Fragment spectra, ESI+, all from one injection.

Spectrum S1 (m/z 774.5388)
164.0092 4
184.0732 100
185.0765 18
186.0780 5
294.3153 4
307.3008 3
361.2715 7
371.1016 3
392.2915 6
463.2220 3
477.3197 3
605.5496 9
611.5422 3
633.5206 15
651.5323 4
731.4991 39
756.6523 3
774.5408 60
Composition C43H78NNaO7P+; not identified further. Likely class: Glycerophospholipids. This ion alone may not settle the call. Retention 7.2 min.
Assigned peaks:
  164.0092 = C2H8NNaO4P+
  361.2715 = C21H38NaO3+
  633.5206 = C41H70NaO3+
  731.4991 = C41H73NaO7P+ loss of C2H5N
  774.5408 = precursor

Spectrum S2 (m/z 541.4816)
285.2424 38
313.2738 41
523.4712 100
Likely formula C33H64O5 ([M+H]+, ion C33H65O5+). Retention 7.3 min.
Assigned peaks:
  285.2424 = C17H33O3+
  313.2738 = C19H37O3+
  523.4712 = C33H63O4+ loss of H2O

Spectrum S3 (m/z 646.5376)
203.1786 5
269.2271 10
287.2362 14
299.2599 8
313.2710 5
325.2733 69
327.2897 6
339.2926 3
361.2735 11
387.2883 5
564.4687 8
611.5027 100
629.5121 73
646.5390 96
diacylglycerol; DG 37:5; C40H68O5; [M+NH4]+. Retention 7.3 min.
Assigned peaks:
  269.2271 = C20H29+
  287.2362 = C20H31O+
  299.2599 = C18H35O3+
  325.2733 = C20H37O3+
  327.2897 = C20H39O3+
  361.2735 = C23H37O3+
  387.2883 = C25H39O3+
  611.5027 = C40H67O4+ loss of H2O + NH3
  629.5121 = C40H69O5+ loss of NH3
  646.5390 = precursor

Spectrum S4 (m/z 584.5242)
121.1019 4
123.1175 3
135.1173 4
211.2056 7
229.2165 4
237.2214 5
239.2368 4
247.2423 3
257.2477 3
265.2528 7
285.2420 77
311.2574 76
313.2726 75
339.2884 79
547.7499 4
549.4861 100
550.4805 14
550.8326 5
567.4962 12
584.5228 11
Lipid: DG 32:1 (C35H66O5, [M+NH4]+). Retention 7.3 min.
Assigned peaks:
  135.1173 = C10H15+
  211.2056 = C14H27O+
  229.2165 = C14H29O2+
  237.2214 = C16H29O+
  239.2368 = C16H31O+
  265.2528 = C18H33O+
  285.2420 = C17H33O3+
  311.2574 = C19H35O3+
  339.2884 = C21H39O3+
  549.4861 = C35H65O4+ loss of H2O + NH3
  584.5228 = precursor

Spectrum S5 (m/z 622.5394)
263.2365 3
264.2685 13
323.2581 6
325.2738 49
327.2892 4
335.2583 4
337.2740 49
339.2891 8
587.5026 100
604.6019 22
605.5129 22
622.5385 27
Fragments are those of a diacylglycerol. Mass fits DG 17:1_18:2, C38H68O5, as [M+NH4]+. Chain lengths come from the fragments; sn-positions and double-bond positions are open. Retention 7.3 min.
Assigned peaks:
  264.2685 = C18H34N+
  323.2581 = C20H35O3+
  325.2738 = C20H37O3+
  327.2892 = C20H39O3+
  337.2740 = C21H37O3+
  339.2891 = C21H39O3+
  587.5026 = C38H67O4+ loss of H2O + NH3
  605.5129 = C38H69O5+ loss of NH3
  622.5385 = precursor

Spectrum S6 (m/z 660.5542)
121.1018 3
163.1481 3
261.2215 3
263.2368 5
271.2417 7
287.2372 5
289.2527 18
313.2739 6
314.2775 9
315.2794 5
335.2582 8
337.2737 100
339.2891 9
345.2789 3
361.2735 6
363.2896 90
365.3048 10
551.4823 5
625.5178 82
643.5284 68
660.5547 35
Fragments are those of a diacylglycerol. Mass fits DG 18:2_20:3, C41H70O5, as [M+NH4]+. Retention 7.4 min.
Assigned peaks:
  263.2368 = C18H31O+
  271.2417 = C20H31+
  287.2372 = C20H31O+
  289.2527 = C20H33O+
  313.2739 = C19H37O3+
  335.2582 = C21H35O3+
  337.2737 = C21H37O3+
  339.2891 = C21H39O3+
  361.2735 = C23H37O3+
  363.2896 = C23H39O3+
  365.3048 = C23H41O3+
  551.4823 = C38H63O2+
  625.5178 = C41H69O4+ loss of H2O + NH3
  643.5284 = C41H71O5+ loss of NH3
  660.5547 = precursor

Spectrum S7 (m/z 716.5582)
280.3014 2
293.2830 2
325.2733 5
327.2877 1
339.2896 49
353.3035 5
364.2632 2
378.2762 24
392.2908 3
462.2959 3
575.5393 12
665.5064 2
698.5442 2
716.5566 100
Likely formula C40H78NO7P ([M+H]+, ion C40H79NO7P+). Retention 7.4 min.
Assigned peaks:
  280.3014 = C19H38N+
  325.2733 = C20H37O3+
  339.2896 = C21H39O3+
  378.2762 = C19H41NO4P+
  575.5393 = C38H71O3+
  716.5566 = precursor

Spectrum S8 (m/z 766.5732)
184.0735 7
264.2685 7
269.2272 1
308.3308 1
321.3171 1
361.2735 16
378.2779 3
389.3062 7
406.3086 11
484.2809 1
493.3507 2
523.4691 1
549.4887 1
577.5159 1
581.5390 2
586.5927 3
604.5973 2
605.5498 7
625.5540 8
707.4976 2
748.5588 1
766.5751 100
Composition C44H81NO7P+; not identified further. Likely class: Glycerophospholipids. Retention 7.4 min.
Assigned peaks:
  184.0735 = C5H15NO4P+
  264.2685 = C18H34N+
  269.2272 = C20H29+
  308.3308 = C21H42N+
  321.3171 = C22H41O+
  361.2735 = C23H37O3+
  389.3062 = C25H41O3+
  406.3086 = C21H45NO4P+
  484.2809 = C25H43NO6P+
  549.4887 = C35H65O4+
  586.5927 = C40H76NO+
  605.5498 = C39H73O4+
  625.5540 = C42H73O3+
  766.5751 = precursor

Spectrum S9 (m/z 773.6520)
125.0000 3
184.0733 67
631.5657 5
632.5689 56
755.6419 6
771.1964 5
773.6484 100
SM 39:1;O2, C44H89N2O6P, [M+H]+; sphingomyelin by its class-specific fragments. Sum composition; the individual chains are not resolved. Retention 7.4 min.
Assigned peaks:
  125.0000 = C2H6O4P+
  184.0733 = C5H15NO4P+
  755.6419 = C44H88N2O5P+ loss of H2O
  773.6484 = precursor

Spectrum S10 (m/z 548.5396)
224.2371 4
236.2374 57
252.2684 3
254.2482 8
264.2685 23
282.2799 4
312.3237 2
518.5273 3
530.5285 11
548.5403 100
Composition C36H70NO2+; not identified further. This ion alone may not settle the call. Retention 7.4 min.
Assigned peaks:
  224.2371 = C15H30N+
  236.2374 = C16H30N+
  252.2684 = C17H34N+
  254.2482 = C16H32NO+
  264.2685 = C18H34N+
  282.2799 = C18H36NO+
  530.5285 = C36H68NO+ loss of H2O
  548.5403 = precursor

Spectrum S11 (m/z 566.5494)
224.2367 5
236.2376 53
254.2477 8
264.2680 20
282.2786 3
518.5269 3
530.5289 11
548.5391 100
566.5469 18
Likely formula C36H71NO3 ([M+H]+, ion C36H72NO3+). Retention 7.4 min.
Assigned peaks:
  224.2367 = C15H30N+
  236.2376 = C16H30N+
  254.2477 = C16H32NO+
  264.2680 = C18H34N+
  530.5289 = C36H68NO+ loss of 2 H2O
  548.5391 = C36H70NO2+ loss of H2O
  566.5469 = precursor

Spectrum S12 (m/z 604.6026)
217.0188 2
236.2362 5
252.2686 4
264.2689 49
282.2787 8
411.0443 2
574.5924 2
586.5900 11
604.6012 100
Composition C40H78NO2+; not identified further. Retention 7.4 min.
Assigned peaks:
  252.2686 = C17H34N+
  264.2689 = C18H34N+
  282.2787 = C18H36NO+
  574.5924 = C39H76NO+ loss of CH2O
  604.6012 = precursor

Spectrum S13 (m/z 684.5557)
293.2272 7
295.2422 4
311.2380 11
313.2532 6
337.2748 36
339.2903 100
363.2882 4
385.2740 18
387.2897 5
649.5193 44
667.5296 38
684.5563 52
diacylglycerol; DG 40:7; C43H70O5; [M+NH4]+. Retention 7.4 min.
Assigned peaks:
  293.2272 = C22H29+
  311.2380 = C22H31O+
  313.2532 = C22H33O+
  337.2748 = C21H37O3+
  339.2903 = C21H39O3+
  363.2882 = C23H39O3+
  385.2740 = C25H37O3+
  387.2897 = C25H39O3+
  649.5193 = C43H69O4+ loss of H2O + NH3
  667.5296 = C43H71O5+ loss of NH3
  684.5563 = precursor

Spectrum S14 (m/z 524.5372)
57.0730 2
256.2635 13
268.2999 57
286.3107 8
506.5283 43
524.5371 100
Level 3: related to Cer 35:1;O2, with -CO (-27.9949 Da). Formula C34H69NO2, [M+H]+. Treat the relationship as a lead only. Retention 7.4 min.
Assigned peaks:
  256.2635 = C16H34NO+
  268.2999 = C18H38N+
  286.3107 = C18H40NO+
  506.5283 = C34H68NO+ loss of H2O
  524.5371 = precursor

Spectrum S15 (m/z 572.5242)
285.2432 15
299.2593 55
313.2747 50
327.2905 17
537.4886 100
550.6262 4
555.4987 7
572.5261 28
Head-group and chain ions give diacylglycerol: DG 15:0_16:0, C34H66O5, [M+NH4]+. Retention 7.4 min.
Assigned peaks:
  285.2432 = C17H33O3+
  299.2593 = C18H35O3+
  313.2747 = C19H37O3+
  327.2905 = C20H39O3+
  537.4886 = C34H65O4+ loss of H2O + NH3
  555.4987 = C34H67O5+ loss of NH3
  572.5261 = precursor

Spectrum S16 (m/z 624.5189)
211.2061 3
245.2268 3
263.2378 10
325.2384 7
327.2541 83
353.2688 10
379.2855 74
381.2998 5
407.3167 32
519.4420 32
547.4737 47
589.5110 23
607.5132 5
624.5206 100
Composition C37H70NO6+; not identified further. Likely class: Glycerolipids. Retention 7.4 min.
Assigned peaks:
  263.2378 = C18H31O+
  325.2384 = C19H33O4+
  327.2541 = C19H35O4+
  353.2688 = C21H37O4+
  379.2855 = C23H39O4+
  381.2998 = C23H41O4+
  407.3167 = C25H43O4+
  519.4420 = C33H59O4+
  547.4737 = C35H63O4+ loss of C2H7NO2
  589.5110 = C37H67NO4+•
  624.5206 = precursor

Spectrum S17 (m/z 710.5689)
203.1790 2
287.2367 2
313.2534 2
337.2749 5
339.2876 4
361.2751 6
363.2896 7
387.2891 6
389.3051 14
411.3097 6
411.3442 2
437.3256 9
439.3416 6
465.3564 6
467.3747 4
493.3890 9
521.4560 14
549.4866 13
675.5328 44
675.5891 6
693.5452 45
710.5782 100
Level 3: DG 42:8 | C45H72O5 | [M+NH4]+. Retention 7.4 min.
Assigned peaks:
  203.1790 = C15H23+
  287.2367 = C20H31O+
  313.2534 = C22H33O+
  337.2749 = C21H37O3+
  361.2751 = C23H37O3+
  363.2896 = C23H39O3+
  387.2891 = C25H39O3+
  389.3051 = C25H41O3+
  411.3097 = C24H43O5+
  437.3256 = C26H45O5+
  439.3416 = C26H47O5+
  465.3564 = C28H49O5+
  467.3747 = C28H51O5+
  493.3890 = C30H53O5+
  521.4560 = C33H61O4+
  549.4866 = C35H65O4+
  675.5328 = C45H71O4+ loss of H2O + NH3
  693.5452 = C45H73O5+ loss of NH3
  710.5782 = precursor

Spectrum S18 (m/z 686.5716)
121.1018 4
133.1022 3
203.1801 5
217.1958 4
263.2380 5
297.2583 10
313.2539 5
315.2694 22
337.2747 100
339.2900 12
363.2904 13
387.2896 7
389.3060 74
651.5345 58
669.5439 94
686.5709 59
DG 18:2_22:4, C43H72O5, [M+NH4]+; diacylglycerol by its class-specific fragments. Chain lengths come from the fragments; sn-positions and double-bond positions are open. Retention 7.5 min.
Assigned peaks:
  203.1801 = C15H23+
  217.1958 = C16H25+
  263.2380 = C18H31O+
  297.2583 = C22H33+
  313.2539 = C22H33O+
  315.2694 = C22H35O+
  337.2747 = C21H37O3+
  339.2900 = C21H39O3+
  363.2904 = C23H39O3+
  387.2896 = C25H39O3+
  389.3060 = C25H41O3+
  651.5345 = C43H71O4+ loss of H2O + NH3
  669.5439 = C43H73O5+ loss of NH3
  686.5709 = precursor

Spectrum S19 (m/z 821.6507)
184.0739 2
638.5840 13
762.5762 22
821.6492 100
Likely formula C46H91N2O6P ([M+Na]+, ion C46H91N2NaO6P+). Retention 7.5 min.
Assigned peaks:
  638.5840 = C41H77NNaO2+
  762.5762 = C43H82NNaO6P+ loss of C3H9N
  821.6492 = precursor

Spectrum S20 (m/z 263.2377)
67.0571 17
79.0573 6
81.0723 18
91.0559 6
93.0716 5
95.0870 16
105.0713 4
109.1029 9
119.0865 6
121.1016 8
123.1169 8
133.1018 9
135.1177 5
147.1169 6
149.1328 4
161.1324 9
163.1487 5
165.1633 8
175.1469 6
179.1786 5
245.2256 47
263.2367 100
Composition C18H31O+; not identified further. Retention 7.5 min.
Assigned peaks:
  119.0865 = C9H11+
  121.1016 = C9H13+
  123.1169 = C9H15+
  133.1018 = C10H13+
  135.1177 = C10H15+
  147.1169 = C11H15+
  149.1328 = C11H17+
  161.1324 = C12H17+
  163.1487 = C12H19+
  165.1633 = C12H21+ loss of C6H10O
  245.2256 = C18H29+ loss of H2O
  263.2367 = precursor

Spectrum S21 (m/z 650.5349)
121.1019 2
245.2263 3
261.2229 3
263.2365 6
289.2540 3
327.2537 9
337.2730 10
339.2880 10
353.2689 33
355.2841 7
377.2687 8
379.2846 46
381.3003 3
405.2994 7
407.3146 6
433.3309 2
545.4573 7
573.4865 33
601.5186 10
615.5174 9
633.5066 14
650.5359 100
Likely formula C39H68O6 ([M+NH4]+, ion C39H72NO6+). Retention 7.6 min.
Assigned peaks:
  121.1019 = C9H13+
  245.2263 = C18H29+
  261.2229 = C18H29O+
  263.2365 = C18H31O+
  289.2540 = C20H33O+
  327.2537 = C19H35O4+
  337.2730 = C21H37O3+
  353.2689 = C21H37O4+
  355.2841 = C21H39O4+
  377.2687 = C23H37O4+
  379.2846 = C23H39O4+
  381.3003 = C23H41O4+
  405.2994 = C25H41O4+
  407.3146 = C25H43O4+
  433.3309 = C27H45O4+
  545.4573 = C35H61O4+
  573.4865 = C37H65O4+ loss of C2H7NO2
  650.5359 = precursor

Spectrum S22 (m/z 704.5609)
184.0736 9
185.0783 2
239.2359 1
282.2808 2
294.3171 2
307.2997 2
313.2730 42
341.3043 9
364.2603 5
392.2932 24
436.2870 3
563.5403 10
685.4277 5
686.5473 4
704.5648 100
Composition C39H79NO7P+; not identified further. Retention 7.6 min.
Assigned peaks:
  184.0736 = C5H15NO4P+
  294.3171 = C20H40N+
  313.2730 = C19H37O3+
  341.3043 = C21H41O3+
  364.2603 = C18H39NO4P+
  392.2932 = C20H43NO4P+
  563.5403 = C37H71O3+
  686.5473 = C39H77NO6P+ loss of H2O
  704.5648 = precursor

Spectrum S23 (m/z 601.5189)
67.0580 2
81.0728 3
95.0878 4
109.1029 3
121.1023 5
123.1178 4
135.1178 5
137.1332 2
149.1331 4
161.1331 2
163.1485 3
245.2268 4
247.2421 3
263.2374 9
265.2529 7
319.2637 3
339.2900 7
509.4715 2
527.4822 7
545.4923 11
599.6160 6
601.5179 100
Best ion formula, uncertain: C39H69O4+. Retention 7.6 min.
Assigned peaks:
  121.1023 = C9H13+
  123.1178 = C9H15+
  135.1178 = C10H15+
  137.1332 = C10H17+
  149.1331 = C11H17+
  161.1331 = C12H17+
  163.1485 = C12H19+
  245.2268 = C18H29+
  247.2421 = C18H31+
  263.2374 = C18H31O+
  265.2529 = C18H33O+
  319.2637 = C21H35O2+
  339.2900 = C21H39O3+
  509.4715 = C36H61O+ loss of C3H8O3
  527.4822 = C36H63O2+ loss of C3H6O2
  545.4923 = C36H65O3+ loss of C3H4O
  601.5179 = precursor

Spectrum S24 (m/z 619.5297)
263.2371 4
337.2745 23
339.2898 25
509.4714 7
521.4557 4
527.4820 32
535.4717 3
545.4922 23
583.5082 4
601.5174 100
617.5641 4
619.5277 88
Composition C39H71O5+; not identified further. Retention 7.6 min.
Assigned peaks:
  263.2371 = C18H31O+
  337.2745 = C21H37O3+
  339.2898 = C21H39O3+
  509.4714 = C36H61O+
  527.4820 = C36H63O2+ loss of C3H8O3
  545.4922 = C36H65O3+ loss of C3H6O2
  601.5174 = C39H69O4+ loss of H2O
  619.5277 = precursor

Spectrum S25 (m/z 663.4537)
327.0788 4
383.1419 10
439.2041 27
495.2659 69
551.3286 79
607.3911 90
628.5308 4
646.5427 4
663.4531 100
Neutral formula C42H63O4P ([M+H]+); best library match Tris(2,4-di-tert-butylphenyl)phosphate, SMILES CC(C)(C)c1ccc(OP(=O)(Oc2ccc(C(C)(C)C)cc2C(C)(C)C)Oc2ccc(C(C)(C)C)cc2C(C)(C)C)c(C(C)(C)C)c1. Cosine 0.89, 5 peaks. Retention 7.6 min.
Assigned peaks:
  383.1419 = C22H24O4P+
  439.2041 = C26H32O4P+
  495.2659 = C30H40O4P+
  551.3286 = C34H48O4P+
  607.3911 = C38H56O4P+ loss of C4H8
  663.4531 = precursor

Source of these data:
Organism or sample type: Homo sapiens
This injection: method: QTOF positive mode; material: white subcutaneous adipose tissue
Data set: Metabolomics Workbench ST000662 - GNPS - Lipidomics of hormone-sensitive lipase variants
